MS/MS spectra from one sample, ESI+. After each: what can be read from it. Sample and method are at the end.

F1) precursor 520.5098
• 264.2677	100 C18H34N+
• 520.5074	94 C34H66NO2+ precursor
• 282.2777	14 C18H36NO+
• 252.2670	9 C17H34N+
• 502.4981	9 C34H64NO+ (loss of H2O)
• 490.4948	4
Annotation: [M+H-H2O]+ of Cer 18:1;O2/16:0, C34H67NO3 (rule-based lipid annotation). RT 6.9 min.

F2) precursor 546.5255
• 546.5225	100 C36H68NO2+ precursor
• 262.2524	29 C18H32N+
• 264.2692	27 C18H34N+
• 282.2756	5
• 255.2343	4
• 528.5134	4 C36H66NO+ (loss of H2O)
• 529.3851	3
• 280.2682	3
• 252.2736	2
• 528.4762	1
• 250.2503	1
• 236.2388	1
• 252.2622	1
• 300.2663	1
• 290.2871	1
• 254.2487	1
• 529.4744	1
Annotation: Cer 36:2;O2, C36H69NO3, [M+H-H2O]+; ceramide by its class-specific fragments. RT 7.0 min.

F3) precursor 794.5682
• 653.5495	100 C43H73O4+
• 184.0728	19 C5H15NO4P+
• 367.3207	6 C23H43O3+
Annotation: Ion formula C45H81NO8P+; adduct and structure open. RT 7.1 min.

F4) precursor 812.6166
• 812.6148	100 C46H87NO8P+ precursor
• 184.0727	31 C5H15NO4P+
• 810.0015	4
• 124.9995	2 C2H6O4P+
Annotation: [M+H]+ of PC 38:3, C46H86NO8P (rule-based lipid annotation). RT 7.1 min.

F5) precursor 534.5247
• 264.2681	100 C18H34N+
• 534.5231	46 C35H68NO2+ precursor
• 282.2792	35 C18H36NO+
• 252.2686	24 C17H34N+
• 516.5132	24 C35H66NO+ (loss of H2O)
• 504.5133	9 C34H66NO+ (loss of CH2O)
• 270.2787	6 C17H36NO+
Annotation: Ion formula C35H68NO2+; adduct and structure open. RT 7.1 min.

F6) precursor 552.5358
• 264.2684	100 C18H34N+
• 534.5234	74 C35H68NO2+ (loss of H2O)
• 282.2794	25 C18H36NO+
• 516.5133	21 C35H66NO+ (loss of 2 H2O)
• 552.5345	19 C35H70NO3+ precursor
• 252.2686	17 C17H34N+
• 504.5131	7 C34H66NO+ (loss of CH4O2)
• 270.2787	4 C17H36NO+
Annotation: Level 3: Cer 18:1;O2/17:0 | C35H69NO3 | [M+H]+. RT 7.1 min.

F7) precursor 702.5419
• 702.5446	100 C39H77NO7P+ precursor
• 339.2897	46 C21H39O3+
• 364.2613	18
• 311.2586	10 C19H35O3+
• 313.2739	10 C19H37O3+
• 561.5266	8
• 392.2921	5 C20H43NO4P+
• 390.2784	4 C20H41NO4P+
• 684.5338	2 C39H75NO6P+ (loss of H2O)
• 266.2820	2
Annotation: Ion C39H77NO7P+, likely [M+H]+ of C39H76NO7P; structure open. Class: Glycerophospholipids. RT 7.2 min.

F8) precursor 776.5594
• 776.5613	100 C45H79NO7P+ precursor
• 385.2734	55 C25H37O3+
• 392.2927	25
• 184.0728	15 C5H15NO4P+
• 635.5403	9 C43H71O3+
• 198.0880	4 C6H17NO4P+
• 185.0758	3
• 758.5435	2 C45H77NO6P+ (loss of H2O)
• 508.2811	2
• 294.3152	2
Annotation: Ion formula C45H79NO7P+; adduct and structure open. RT 7.2 min.

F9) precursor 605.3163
• 605.3145	100 C33H51O6P2+ precursor
• 279.1142	55 C15H20O3P+
• 335.1771	48 C19H28O3P+
• 271.2056	32 C19H27O+
• 223.0516	21 C11H12O3P+
• 549.2529	16
• 215.1427	13 C15H19O+
• 297.1251	12
• 493.1900	11
• 343.0858	9
• 241.0622	7
• 243.1741	6 C17H23O+
• 213.1632	6 C16H21+
• 361.0965	5
• 437.1276	5
• 159.0799	5 C11H11O+
• 193.0407	4
• 399.1483	3
• 603.3683	3
• 417.1587	3
• 205.0408	3
• 225.0670	3
Annotation: [M+H]+ of C33H50O6P2. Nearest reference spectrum Bis (2,4-di-tert-butylphenyl) pentaerythritol diphosphite, CC(C)(C)c1ccc(OP2OCC3(CO2)COP(Oc2ccc(C(C)(C)C)cc2C(C)(C)C)OC3)c(C(C)(C)C)c1; the fit is partial, so an isomer is as likely. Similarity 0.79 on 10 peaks. RT 7.3 min.

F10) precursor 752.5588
• 752.5573	100 C43H79NO7P+ precursor
• 361.2734	85 C23H37O3+
• 392.2921	56
• 611.5385	13 C41H71O3+
• 294.3147	4 C20H40N+
• 734.5469	4 C43H77NO6P+ (loss of H2O)
• 203.1783	4 C15H23+
• 269.2254	3
• 484.2815	3
Annotation: [M+H]+ of PE O-38:5, C43H78NO7P. RT 7.3 min.

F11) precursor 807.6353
• 807.6334	100 C45H89N2NaO6P+ precursor
• 748.5598	25 C42H80NNaO6P+ (loss of C3H9N)
• 624.5680	16
• 579.5325	1
• 184.0722	1
• 720.5521	1
Annotation: [M+Na]+ of SM 40:2;O2, C45H89N2O6P. RT 7.3 min.

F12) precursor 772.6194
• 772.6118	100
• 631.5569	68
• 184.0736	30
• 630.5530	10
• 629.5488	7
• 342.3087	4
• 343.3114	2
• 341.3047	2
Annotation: Not annotated. RT 7.3 min.

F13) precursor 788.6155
• 788.6149	100 C44H87NO8P+ precursor
• 184.0731	39 C5H15NO4P+
• 786.0787	6
• 184.9572	3
• 125.0001	3 C2H6O4P+
• 524.3705	2 C26H55NO7P+
• 86.0978	1
Annotation: PC 36:1, C44H86NO8P, [M+H]+; phosphatidylcholine by its class-specific fragments. RT 7.3 min.

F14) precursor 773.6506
• 184.0727	100 C5H15NO4P+
• 632.5578	76
• 630.5518	15
• 631.5552	14
• 185.0760	11
• 342.3057	4
• 343.3112	3
Annotation: SM 39:1;O2, C44H89N2O6P, [M+H]+; sphingomyelin by its class-specific fragments. Sum composition; the individual chains are not resolved. RT 7.4 min.

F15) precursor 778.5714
• 778.5720	100 C45H81NO7P+ precursor
• 387.2885	31 C25H39O3+
• 392.2904	14 C20H43NO4P+
• 637.5588	8
• 418.3072	6
• 361.2740	6 C23H37O3+
• 184.0729	5 C5H15NO4P+
• 185.0759	2
• 186.0807	2
• 510.2961	2 C27H45NO6P+
• 307.3000	1 C21H39O+
• 389.3045	1
Annotation: Ion formula C45H81NO7P+; adduct and structure open. RT 7.4 min.

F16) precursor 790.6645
• 184.0732	100 C5H15NO4P+
• 185.0761	44
• 186.0776	18
• 788.0681	8
• 124.9997	3
Annotation: [M+H]+ of PC O-37:0, C45H92NO7P (rule-based lipid annotation). RT 7.4 min.

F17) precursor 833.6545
• 833.6494	100 C47H91N2NaO6P+ precursor
• 774.5758	23 C44H82NNaO6P+ (loss of C3H9N)
• 650.5833	14
• 605.5469	1
Annotation: [M+Na]+ of SM 42:3;O2, C47H91N2O6P. RT 7.4 min.

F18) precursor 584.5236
• 549.4878	100 C35H65O4+ (loss of H2O + NH3)
• 313.2733	31 C19H37O3+
• 311.2576	17 C19H35O3+
• 584.5249	15 C35H70NO5+ precursor
• 339.2890	8 C21H39O3+
• 285.2417	8 C17H33O3+
• 567.4948	4
• 559.5169	3
Annotation: Fragments are those of a diacylglycerol. Mass fits DG 32:1, C35H66O5, as [M+NH4]+. Sum composition; the individual chains are not resolved. RT 7.5 min.

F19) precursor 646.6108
• 646.6106	100 C42H80NO3+ precursor
• 628.6028	43 C42H78NO2+ (loss of H2O)
• 264.2704	29
• 252.2687	9 C17H34N+
• 282.2797	6 C18H36NO+
• 616.5958	5
• 544.9208	4
• 262.2530	3 C18H32N+
• 311.2596	2
• 616.6175	1
Annotation: ceramide; Cer 18:1;O2/24:2; C42H79NO3; [M+H]+. RT 7.5 min.

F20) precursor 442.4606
• 442.4601	100 C28H60NO2+ precursor
• 356.3877	33 C23H50NO+ (loss of C5H10O)
• 424.4511	31 C28H58NO+ (loss of H2O)
• 340.3940	19 C23H50N+
• 412.3185	17
• 338.3779	16 C23H48N+
• 412.3053	11
• 413.7888	4
• 135.1138	2
• 412.7740	2
• 85.0654	1 C5H9O+
• 162.9498	1
• 412.8185	1
Annotation: Ion formula C28H60NO2+; adduct and structure open. RT 7.5 min.

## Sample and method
Source: Homo sapiens
Genotype: GCKR wild type overexpression
Strain: Huh7 Lok cell line
Material: cells
Medium: delipidated serum DMEM
Time: 24 h
Treatment: oleic acid
Dose: 200 uM
Method: QTOF positive mode
Project: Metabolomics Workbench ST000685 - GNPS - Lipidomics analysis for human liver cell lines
